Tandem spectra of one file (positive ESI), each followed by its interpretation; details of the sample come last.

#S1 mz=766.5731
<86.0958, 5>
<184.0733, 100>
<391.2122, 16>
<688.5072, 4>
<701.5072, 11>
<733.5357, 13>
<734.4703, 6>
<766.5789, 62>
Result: Level 3: PC O-36:5 | C44H80NO7P | [M+H]+. Eluted at 14.7 min.
Fragment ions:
86.0958: C5H12N+
184.0733: C5H15NO4P+
688.5072: C41H71NO5P+ loss of C3H10O2
766.5789: C44H81NO7P+ precursor

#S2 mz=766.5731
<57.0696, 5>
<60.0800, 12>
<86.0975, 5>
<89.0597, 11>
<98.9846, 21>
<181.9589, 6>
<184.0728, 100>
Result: Level 3: PC O-36:5 | C44H80NO7P | [M+H]+. Eluted at 14.7 min.
Fragment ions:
57.0696: C4H9+
60.0800: C3H10N+
98.9846: H4O4P+
184.0728: C5H15NO4P+

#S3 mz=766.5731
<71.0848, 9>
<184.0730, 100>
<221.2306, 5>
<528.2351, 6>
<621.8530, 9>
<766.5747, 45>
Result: Level 3: PC O-36:5 | C44H80NO7P | [M+H]+. Eluted at 14.7 min.
Fragment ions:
71.0848: C5H11+
184.0730: C5H15NO4P+
766.5747: C44H81NO7P+ precursor

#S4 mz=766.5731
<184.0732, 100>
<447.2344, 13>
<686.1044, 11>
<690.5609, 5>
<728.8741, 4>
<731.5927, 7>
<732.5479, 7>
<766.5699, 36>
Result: Lipid: PC O-36:5 (C44H80NO7P, [M+H]+). Eluted at 14.7 min.
Fragment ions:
184.0732: C5H15NO4P+
690.5609: C42H77NO4P+ loss of C2H4O3
766.5699: C44H81NO7P+ precursor

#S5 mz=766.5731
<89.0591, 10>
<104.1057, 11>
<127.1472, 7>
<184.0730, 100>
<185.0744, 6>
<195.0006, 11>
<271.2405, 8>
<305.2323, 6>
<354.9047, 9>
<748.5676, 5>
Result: ether phosphatidylcholine; PC O-36:5; C44H80NO7P; [M+H]+. Eluted at 14.7 min.
Fragment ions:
127.1472: C9H19+
184.0730: C5H15NO4P+
271.2405: C20H31+
748.5676: C44H79NO6P+ loss of H2O

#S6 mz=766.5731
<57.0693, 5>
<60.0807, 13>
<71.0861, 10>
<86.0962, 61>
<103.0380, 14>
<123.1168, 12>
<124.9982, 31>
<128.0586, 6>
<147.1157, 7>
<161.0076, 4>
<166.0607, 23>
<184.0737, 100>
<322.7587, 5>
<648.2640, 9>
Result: [M+H]+ of PC O-36:5, C44H80NO7P (rule-based lipid annotation). Eluted at 14.7 min.
Fragment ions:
57.0693: C4H9+
60.0807: C3H10N+
71.0861: C5H11+
86.0962: C5H12N+
103.0380: C4H7O3+
123.1168: C9H15+
184.0737: C5H15NO4P+

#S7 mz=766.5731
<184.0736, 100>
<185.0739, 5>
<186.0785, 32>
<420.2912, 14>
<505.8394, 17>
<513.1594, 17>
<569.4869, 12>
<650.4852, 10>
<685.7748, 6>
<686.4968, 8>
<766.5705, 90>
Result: ether phosphatidylcholine; PC O-36:5; C44H80NO7P; [M+H]+. Eluted at 14.7 min.
Fragment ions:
184.0736: C5H15NO4P+
420.2912: C28H38NO2+
650.4852: C42H67O3P+•
766.5705: C44H81NO7P+ precursor

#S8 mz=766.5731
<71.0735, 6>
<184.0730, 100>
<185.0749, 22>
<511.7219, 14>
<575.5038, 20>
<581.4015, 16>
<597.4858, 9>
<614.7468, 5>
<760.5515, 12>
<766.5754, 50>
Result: Level 3: PC O-36:5 | C44H80NO7P | [M+H]+. Eluted at 14.8 min.
Fragment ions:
184.0730: C5H15NO4P+
575.5038: C37H67O4+
766.5754: C44H81NO7P+ precursor

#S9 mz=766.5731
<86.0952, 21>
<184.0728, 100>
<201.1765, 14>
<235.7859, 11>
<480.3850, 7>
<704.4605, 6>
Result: [M+H]+ of PC O-36:5, C44H80NO7P (rule-based lipid annotation). Eluted at 14.8 min.
Fragment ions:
184.0728: C5H15NO4P+

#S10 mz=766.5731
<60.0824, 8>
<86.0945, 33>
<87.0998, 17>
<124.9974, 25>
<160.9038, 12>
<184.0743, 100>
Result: Lipid: PC O-36:5 (C44H80NO7P, [M+H]+). Eluted at 14.8 min.

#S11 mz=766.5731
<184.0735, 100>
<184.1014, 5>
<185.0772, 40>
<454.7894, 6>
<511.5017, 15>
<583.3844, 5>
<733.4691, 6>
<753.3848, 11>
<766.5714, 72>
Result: [M+H]+ of PC O-36:5, C44H80NO7P (rule-based lipid annotation). Eluted at 14.8 min.
Fragment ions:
184.0735: C5H15NO4P+
766.5714: C44H81NO7P+ precursor

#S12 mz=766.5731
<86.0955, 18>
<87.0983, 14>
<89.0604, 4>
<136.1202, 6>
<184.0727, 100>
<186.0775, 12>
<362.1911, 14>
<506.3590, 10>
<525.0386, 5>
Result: ether phosphatidylcholine; PC O-36:5; C44H80NO7P; [M+H]+. Sum composition; the individual chains are not resolved. Eluted at 14.8 min.
Fragment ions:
86.0955: C5H12N+
184.0727: C5H15NO4P+
506.3590: C26H53NO6P+

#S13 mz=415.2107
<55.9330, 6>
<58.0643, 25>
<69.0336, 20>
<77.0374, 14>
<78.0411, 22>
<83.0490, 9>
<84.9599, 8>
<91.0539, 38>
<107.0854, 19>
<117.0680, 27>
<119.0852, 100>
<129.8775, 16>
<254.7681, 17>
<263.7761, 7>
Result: The ion is C24H31O6+. (p = 0.95). Eluted at 15.2 min.
Structure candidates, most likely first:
Schizandrin, COc1cc2c(c(OC)c1OC)-c1c(cc(OC)c(OC)c1OC)CC(C)(O)C(C)C2 as [M+H-H2O]+, p=0.21
Dimethyldibenzylidene sorbitol, Cc1ccc(C2OC3COC(c4ccc(C)c(C)c4)OC3C(C(O)CO)O2)cc1C as [M+H]+, p=0.08
CCc1ccc(C2OC3COC(c4ccc(CC)cc4)OC3C(C(O)CO)O2)cc1 as [M+H]+, p=0.08
other, p=0.63
Fragment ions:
69.0336: C4H5O+
83.0490: C5H7O+
91.0539: C7H7+
107.0854: C8H11+
119.0852: C9H11+

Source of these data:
Acquired on: 6545 Q-TOF LC/MS
This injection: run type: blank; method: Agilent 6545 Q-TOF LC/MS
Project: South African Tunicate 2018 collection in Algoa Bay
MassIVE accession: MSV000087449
